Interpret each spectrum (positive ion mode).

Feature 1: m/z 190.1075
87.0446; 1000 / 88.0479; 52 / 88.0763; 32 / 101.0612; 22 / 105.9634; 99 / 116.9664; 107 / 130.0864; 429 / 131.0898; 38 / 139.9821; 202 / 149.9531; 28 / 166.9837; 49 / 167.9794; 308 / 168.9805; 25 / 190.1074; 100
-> The ion is C8H16NO4+. (p = 1.00). Retention 8.2 min.
Peak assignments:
87.0446: C4H7O2+
130.0864: C6H12NO2+ (loss of C2H4O2)
190.1074: C8H16NO4+ precursor

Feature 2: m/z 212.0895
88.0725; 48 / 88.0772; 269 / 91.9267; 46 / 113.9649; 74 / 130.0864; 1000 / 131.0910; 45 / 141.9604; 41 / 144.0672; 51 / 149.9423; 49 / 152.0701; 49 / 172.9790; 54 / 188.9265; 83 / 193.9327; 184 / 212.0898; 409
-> C8H15NNaO4+; most likely C8H15NO4 as [M+Na]+. No structure assigned. Likely class: Carboxylic acids and derivatives. (p = 0.91). Retention 8.2 min.
Structure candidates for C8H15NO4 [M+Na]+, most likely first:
CC(=O)OCCN(CCO)C(C)=O (in silico) (0.12)
2-(2-acetyloxyethylamino)ethyl acetate, CC(=O)OCCNCCOC(C)=O (0.06)
something else (0.82)
Peak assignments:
130.0864: C6H12NO2+ (loss of C2H3NaO2)
152.0701: C8H10NO2+ (loss of H5NaO2)
212.0898: C8H15NNaO4+ precursor

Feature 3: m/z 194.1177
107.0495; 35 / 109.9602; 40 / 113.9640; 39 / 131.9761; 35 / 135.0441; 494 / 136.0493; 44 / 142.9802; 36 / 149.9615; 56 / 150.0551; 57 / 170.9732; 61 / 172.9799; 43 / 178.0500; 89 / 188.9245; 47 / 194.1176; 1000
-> The ion is C11H16NO2+. (p = 0.98). Retention 8.2 min.
Peak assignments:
107.0495: C7H7O+ (loss of C4H9NO)
135.0441: C8H7O2+ (loss of C3H9N)
150.0551: C8H8NO2+ (loss of C3H8)
194.1176: C11H16NO2+ precursor

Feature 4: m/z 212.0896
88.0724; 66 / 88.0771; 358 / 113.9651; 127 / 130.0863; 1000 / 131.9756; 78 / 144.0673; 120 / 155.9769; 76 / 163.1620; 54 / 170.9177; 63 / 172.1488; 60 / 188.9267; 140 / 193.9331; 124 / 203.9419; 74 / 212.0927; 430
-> C8H15NNaO4+; most likely C8H15NO4 as [M+Na]+. No structure assigned. Likely class: Carboxylic acids and derivatives. (p = 0.90). Retention 8.3 min.
Structure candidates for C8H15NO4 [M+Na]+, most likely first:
CC(=O)OCCN(CCO)C(C)=O (in silico) (0.12)
2-(2-acetyloxyethylamino)ethyl acetate, CC(=O)OCCNCCOC(C)=O (0.06)
something else (0.82)
Peak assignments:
130.0863: C6H12NO2+ (loss of C2H3NaO2)

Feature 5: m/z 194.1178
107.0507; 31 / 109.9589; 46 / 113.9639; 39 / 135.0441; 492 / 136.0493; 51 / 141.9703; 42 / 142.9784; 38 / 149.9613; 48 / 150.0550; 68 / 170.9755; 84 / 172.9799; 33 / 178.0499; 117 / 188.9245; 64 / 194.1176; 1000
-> The ion is C11H16NO2+. (p = 0.98). Retention 8.3 min.
Peak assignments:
135.0441: C8H7O2+ (loss of C3H9N)
150.0550: C8H8NO2+ (loss of C3H8)
194.1176: C11H16NO2+ precursor

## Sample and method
Sample origin: Zea mays
Acquired on: Q-Exactive
Health: infected
Method: Q-Exactive LC-MS/MS
Study: 3D-Maize I
